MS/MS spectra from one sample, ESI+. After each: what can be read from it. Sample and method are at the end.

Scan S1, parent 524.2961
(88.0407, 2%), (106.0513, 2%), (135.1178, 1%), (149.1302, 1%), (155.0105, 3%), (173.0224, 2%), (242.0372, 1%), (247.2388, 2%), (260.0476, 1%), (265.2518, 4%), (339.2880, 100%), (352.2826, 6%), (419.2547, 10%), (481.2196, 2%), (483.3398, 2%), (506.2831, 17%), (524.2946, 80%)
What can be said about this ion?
Composition C24H47NO9P+; not identified further. (p = 1.00). RT 1.2 min.
Peaks: 339.2880 C21H39O3+; 352.2826 C21H38NO3+; 419.2547 C21H40O6P+; 524.2946 C24H47NO9P+ (precursor)

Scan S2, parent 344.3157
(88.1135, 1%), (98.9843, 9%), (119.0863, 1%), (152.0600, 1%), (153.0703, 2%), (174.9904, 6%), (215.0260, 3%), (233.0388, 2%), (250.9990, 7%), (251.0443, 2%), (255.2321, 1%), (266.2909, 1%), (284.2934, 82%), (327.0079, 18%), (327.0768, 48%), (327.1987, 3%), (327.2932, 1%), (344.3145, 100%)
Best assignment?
C20H42NO3+; most likely C20H41NO3 as [M+H]+. No structure assigned. (p = 0.90). RT 1.5 min.
Peaks: 284.2934 C18H38NO+ (C2H4O2 lost); 344.3145 C20H42NO3+ (precursor)

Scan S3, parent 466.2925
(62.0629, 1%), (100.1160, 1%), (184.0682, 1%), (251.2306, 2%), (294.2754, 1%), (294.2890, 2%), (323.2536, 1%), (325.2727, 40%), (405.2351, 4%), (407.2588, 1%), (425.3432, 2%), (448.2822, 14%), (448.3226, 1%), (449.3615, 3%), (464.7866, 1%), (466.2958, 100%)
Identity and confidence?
lysophosphatidylethanolamine; LPE 17:1; C22H44NO7P; [M+H]+. RT 1.5 min.
Peaks: 325.2727 C20H37O3+; 448.2822 C22H43NO6P+ (H2O lost); 466.2958 C22H45NO7P+ (precursor)

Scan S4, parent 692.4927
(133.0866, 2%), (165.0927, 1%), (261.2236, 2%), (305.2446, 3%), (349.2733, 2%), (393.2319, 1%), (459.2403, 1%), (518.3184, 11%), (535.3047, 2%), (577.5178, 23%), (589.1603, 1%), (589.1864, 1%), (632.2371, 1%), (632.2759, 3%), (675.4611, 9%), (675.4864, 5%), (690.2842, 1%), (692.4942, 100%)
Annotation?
No annotation. RT 1.5 min.

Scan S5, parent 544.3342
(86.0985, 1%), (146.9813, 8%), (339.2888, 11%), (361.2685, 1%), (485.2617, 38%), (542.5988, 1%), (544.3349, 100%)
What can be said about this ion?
C26H52NNaO7P+; most likely C26H52NO7P as [M+Na]+. No structure assigned. (p = 0.98). RT 1.6 min.
Peaks: 146.9813 C2H5NaO4P+; 485.2617 C23H43NaO7P+ (C3H9N lost); 544.3349 C26H52NNaO7P+ (precursor)

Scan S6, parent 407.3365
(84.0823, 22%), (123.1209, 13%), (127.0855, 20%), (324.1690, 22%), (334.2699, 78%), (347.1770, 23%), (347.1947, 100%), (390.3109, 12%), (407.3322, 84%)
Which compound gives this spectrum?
Unknown. RT 1.8 min.

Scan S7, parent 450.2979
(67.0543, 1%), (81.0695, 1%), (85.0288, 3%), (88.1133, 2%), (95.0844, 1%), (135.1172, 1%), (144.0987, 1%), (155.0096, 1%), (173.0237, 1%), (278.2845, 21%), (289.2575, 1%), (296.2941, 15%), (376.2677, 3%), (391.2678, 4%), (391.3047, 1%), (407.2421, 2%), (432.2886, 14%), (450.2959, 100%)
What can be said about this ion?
Best ion formula, uncertain: C22H45NO6P+. (p = 0.77). RT 1.8 min.
Peaks: 67.0543 C5H7+; 81.0695 C6H9+; 85.0288 C4H5O2+; 135.1172 C10H15+; 155.0096 C3H8O5P+; 278.2845 C19H36N+; 296.2941 C19H38NO+; 432.2886 C22H43NO5P+ (H2O lost); 450.2959 C22H45NO6P+ (precursor)

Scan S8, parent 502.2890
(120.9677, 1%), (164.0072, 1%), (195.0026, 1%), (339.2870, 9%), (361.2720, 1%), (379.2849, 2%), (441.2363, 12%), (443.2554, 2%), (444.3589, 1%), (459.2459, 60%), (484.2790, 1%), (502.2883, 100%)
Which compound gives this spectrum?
Lipid LPE 18:1 (C23H46NO7P, [M+Na]+), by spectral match. RT 1.8 min.
Peaks: 120.9677 C2H2O4P+; 164.0072 C2H8NNaO4P+; 195.0026 C3H9NaO6P+; 361.2720 C21H38NaO3+; 441.2363 C21H39NaO6P+ (C2H7NO lost); 459.2459 C21H41NaO7P+ (C2H5N lost); 502.2883 C23H46NNaO7P+ (precursor)

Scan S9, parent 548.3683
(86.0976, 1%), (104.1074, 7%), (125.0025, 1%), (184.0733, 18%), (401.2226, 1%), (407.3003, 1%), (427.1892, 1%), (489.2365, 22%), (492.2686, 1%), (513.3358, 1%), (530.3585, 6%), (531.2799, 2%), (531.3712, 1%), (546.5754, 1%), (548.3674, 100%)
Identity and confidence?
Level 3: LPC 20:2 | C28H54NO7P | [M+H]+. Double-bond position and branching are not determined. RT 1.9 min.
Peaks: 104.1074 C5H14NO+; 184.0733 C5H15NO4P+; 513.3358 C28H50O6P+ (H2O + NH3 lost); 530.3585 C28H53NO6P+ (H2O lost); 548.3674 C28H55NO7P+ (precursor)

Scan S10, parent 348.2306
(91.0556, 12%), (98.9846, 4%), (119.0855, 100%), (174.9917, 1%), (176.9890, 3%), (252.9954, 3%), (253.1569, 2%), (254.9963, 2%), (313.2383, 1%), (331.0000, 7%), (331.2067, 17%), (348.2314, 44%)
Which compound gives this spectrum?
C24H30NO+; most likely C24H26O as [M+NH4]+. No structure assigned. (p = 0.90). RT 2.0 min.
Peaks: 119.0855 C9H11+; 331.2067 C24H27O+ (NH3 lost); 348.2314 C24H30NO+ (precursor)
Candidates for C24H26O [M+NH4]+, with the chance of each: 2,4-Bis(1-methyl-1-phenylethyl)phenol, CC(C)(c1ccccc1)c1ccc(O)c(C(C)(C)c2ccccc2)c1 (0.18); 3,5-bis(2-phenylpropan-2-yl)phenol, CC(C)(c1ccccc1)c1cc(O)cc(C(C)(C)c2ccccc2)c1 (0.03); something else (0.79)

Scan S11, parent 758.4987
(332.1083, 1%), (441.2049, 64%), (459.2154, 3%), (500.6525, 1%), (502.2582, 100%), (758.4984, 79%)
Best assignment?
No annotation. RT 2.2 min.

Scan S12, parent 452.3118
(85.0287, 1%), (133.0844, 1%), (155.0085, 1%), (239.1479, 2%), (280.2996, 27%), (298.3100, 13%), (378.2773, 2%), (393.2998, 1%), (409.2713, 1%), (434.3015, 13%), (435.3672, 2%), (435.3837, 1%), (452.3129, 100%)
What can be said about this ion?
[M+H]+ of LPE O-17:1, C22H46NO6P. (p = 0.93). RT 2.3 min.
Peaks: 280.2996 C19H38N+; 298.3100 C19H40NO+; 378.2773 C19H41NO4P+ (C3H6O2 lost); 409.2713 C20H42O6P+ (C2H5N lost); 434.3015 C22H45NO5P+ (H2O lost); 452.3129 C22H47NO6P+ (precursor)

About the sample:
Sample origin: Mus musculus
Study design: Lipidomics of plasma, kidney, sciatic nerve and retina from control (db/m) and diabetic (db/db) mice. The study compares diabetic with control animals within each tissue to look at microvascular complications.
Health: control
Enos background: +/+
Material: sciatic nerve
Genotype: db/m
Title: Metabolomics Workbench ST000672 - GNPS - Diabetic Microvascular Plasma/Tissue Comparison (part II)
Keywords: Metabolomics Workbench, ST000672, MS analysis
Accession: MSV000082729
